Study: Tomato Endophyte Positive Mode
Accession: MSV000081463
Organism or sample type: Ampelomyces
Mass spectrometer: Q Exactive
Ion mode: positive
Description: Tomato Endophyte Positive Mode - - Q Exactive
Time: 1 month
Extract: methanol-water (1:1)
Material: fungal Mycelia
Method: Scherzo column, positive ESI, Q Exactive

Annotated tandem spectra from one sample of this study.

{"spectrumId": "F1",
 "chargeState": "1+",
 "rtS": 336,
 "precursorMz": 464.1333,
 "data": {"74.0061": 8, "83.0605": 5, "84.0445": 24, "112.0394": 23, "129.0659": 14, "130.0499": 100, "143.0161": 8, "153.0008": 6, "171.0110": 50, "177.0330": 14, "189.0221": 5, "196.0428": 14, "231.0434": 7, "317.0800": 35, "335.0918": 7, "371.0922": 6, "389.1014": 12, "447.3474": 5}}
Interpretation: Fragment formulas: 171.0110 C7H7O3S+, 130.0499 C5H8NO3+. Likely formula C17H25N3O10S ([M+H]+, ion C17H26N3O10S+). Class: Carboxylic acids and derivatives. Confidence 0.98.

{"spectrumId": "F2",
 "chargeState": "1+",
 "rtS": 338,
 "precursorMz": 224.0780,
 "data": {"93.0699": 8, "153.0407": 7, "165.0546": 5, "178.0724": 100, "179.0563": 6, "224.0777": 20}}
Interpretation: Assigned ions: 179.0563 C7H7N4O2+, 178.0724 C7H8N5O+, 153.0407 C5H5N4O2+. Likely formula C8H9N5O3 ([M+H]+, ion C8H10N5O3+). Confidence 0.98.
Candidates for C8H9N5O3 [M+H]+, with the chance of each: 2-[(6-oxo-1,7-dihydropurin-2-yl)amino]propanoic acid, CC(Nc1nc2nc[nH]c2c(=O)[nH]1)C(=O)O (49%); N2-Carboxyethyl-guanine, O=C(O)CCNc1nc2nc[nH]c2c(=O)[nH]1 (8%); not listed (43%)

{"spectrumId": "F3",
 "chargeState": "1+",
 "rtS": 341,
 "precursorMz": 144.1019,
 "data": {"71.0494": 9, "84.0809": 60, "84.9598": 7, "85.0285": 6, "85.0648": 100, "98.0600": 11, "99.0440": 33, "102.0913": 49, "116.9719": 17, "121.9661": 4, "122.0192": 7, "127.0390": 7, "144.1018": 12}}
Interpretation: Peaks explained: 102.0913 C5H12NO+, 85.0648 C5H9O+, 84.0809 C5H10N+. Composition C7H14NO2+; not identified further. Confidence 0.99.

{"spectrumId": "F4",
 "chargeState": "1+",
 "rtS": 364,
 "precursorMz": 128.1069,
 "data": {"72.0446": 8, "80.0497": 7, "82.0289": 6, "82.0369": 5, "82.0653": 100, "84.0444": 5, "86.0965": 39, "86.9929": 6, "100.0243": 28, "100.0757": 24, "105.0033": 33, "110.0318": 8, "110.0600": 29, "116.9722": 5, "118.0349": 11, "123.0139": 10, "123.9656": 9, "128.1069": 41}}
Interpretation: Composition C7H14NO+; not identified further. Confidence 0.99.

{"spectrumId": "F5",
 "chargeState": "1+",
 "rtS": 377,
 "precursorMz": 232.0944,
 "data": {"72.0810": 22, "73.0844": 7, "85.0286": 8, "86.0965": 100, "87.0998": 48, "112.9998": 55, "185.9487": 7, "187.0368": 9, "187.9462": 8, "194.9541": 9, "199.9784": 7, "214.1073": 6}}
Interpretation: Composition C11H15NNaO3+; not identified further. Another ion of the same compound would help confirm this. Confidence 0.96.

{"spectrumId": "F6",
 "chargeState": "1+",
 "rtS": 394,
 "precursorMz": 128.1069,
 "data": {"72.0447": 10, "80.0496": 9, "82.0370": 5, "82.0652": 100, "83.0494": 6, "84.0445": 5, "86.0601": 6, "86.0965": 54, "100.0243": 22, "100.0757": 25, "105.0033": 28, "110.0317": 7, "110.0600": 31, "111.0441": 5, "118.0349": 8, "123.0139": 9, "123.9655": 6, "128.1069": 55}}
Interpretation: Composition C7H14NO+; not identified further. Confidence 0.99.

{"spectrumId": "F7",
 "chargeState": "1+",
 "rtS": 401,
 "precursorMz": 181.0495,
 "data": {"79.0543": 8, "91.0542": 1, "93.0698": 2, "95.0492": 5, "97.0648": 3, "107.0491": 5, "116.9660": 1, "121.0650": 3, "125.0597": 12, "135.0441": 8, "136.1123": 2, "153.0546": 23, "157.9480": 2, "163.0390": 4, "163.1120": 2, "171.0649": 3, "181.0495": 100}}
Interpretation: Level 3: related to the [M+H-H2O]+ ion of 3,4-Dihydroxymandelic acid, O=C(O)C(O)c1ccc(O)c(O)c1, with +CH2 (+14.0157 Da). Ion formula C9H9O4+. The scaffold is a hypothesis.

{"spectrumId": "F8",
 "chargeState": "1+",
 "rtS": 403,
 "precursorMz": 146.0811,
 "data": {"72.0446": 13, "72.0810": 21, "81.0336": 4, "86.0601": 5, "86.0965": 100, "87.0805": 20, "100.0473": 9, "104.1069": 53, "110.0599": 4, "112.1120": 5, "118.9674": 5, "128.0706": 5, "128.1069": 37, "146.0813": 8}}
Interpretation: Fragment formulas: 128.0706 C6H10NO2+, 87.0805 C5H11O+, 86.0601 C4H8NO+, 81.0336 C5H5O+, 72.0810 C4H10N+, 72.0446 C3H6NO+. Likely formula C6H11NO3 ([M+H]+, ion C6H12NO3+). Class: Carboxylic acids and derivatives. Confidence 0.95.
Candidates for C6H11NO3 [M+H]+, with the chance of each: 2-acetamidobutanoic acid, CCC(NC(C)=O)C(=O)O (13%); ethyl 2-acetamidoacetate, CCOC(=O)CNC(C)=O (5%); not listed (82%)

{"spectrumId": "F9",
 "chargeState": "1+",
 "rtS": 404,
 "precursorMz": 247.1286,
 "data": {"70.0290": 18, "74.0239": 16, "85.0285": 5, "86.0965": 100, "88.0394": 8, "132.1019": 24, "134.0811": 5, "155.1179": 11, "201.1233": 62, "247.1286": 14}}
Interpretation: Assigned ions: 201.1233 C9H17N2O3+, 86.0965 C5H12N+. Likely formula C10H18N2O5 ([M+H]+, ion C10H19N2O5+). Confidence 0.99.
Candidates for C10H18N2O5 [M+H]+, with the chance of each: beta-Aspartylleucine, CC(C)CC(NC(=O)CC(N)C(=O)O)C(=O)O (43%); Asp-Ile, CCC(C)C(NC(=O)C(N)CC(=O)O)C(=O)O (3%); not listed (54%)

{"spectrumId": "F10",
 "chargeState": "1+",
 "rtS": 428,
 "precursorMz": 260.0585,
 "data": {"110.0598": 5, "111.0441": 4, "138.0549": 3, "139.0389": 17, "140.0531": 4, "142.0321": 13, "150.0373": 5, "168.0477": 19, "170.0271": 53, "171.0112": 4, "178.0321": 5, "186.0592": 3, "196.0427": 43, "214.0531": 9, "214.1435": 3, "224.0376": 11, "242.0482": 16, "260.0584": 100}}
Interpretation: Composition C10H14NO5S+; not identified further. Confidence 0.92.

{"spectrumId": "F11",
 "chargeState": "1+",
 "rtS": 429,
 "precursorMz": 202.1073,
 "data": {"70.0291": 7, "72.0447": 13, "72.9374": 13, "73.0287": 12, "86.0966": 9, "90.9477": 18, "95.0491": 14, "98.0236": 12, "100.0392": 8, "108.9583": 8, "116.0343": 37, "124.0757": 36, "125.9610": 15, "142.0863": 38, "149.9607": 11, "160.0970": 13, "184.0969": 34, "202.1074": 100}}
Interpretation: Fragments: 184.0969 C9H14NO3+, 142.0863 C7H12NO2+, 124.0757 C7H10NO+, 116.0343 C4H6NO3+. Composition C9H16NO4+; not identified further. Class: Organooxygen compounds. Confidence 1.00.

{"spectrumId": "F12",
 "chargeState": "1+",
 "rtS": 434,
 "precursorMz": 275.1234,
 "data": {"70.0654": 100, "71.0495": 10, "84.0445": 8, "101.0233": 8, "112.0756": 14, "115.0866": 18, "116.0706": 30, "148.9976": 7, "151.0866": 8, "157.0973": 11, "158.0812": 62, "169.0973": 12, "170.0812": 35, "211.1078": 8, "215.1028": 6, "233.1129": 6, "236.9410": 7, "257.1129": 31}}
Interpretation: Likely formula C11H18N2O6 ([M+H]+, ion C11H19N2O6+). Class: Carboxylic acids and derivatives. Confidence 0.99.
Candidates for C11H18N2O6 [M+H]+, with the chance of each: CC(=O)NC(CCCNC(=O)CCC(=O)O)C(=O)O (in silico) (20%); CC(=O)NCCCC(NC(=O)CCC(=O)O)C(=O)O (in silico) (5%); not listed (75%)
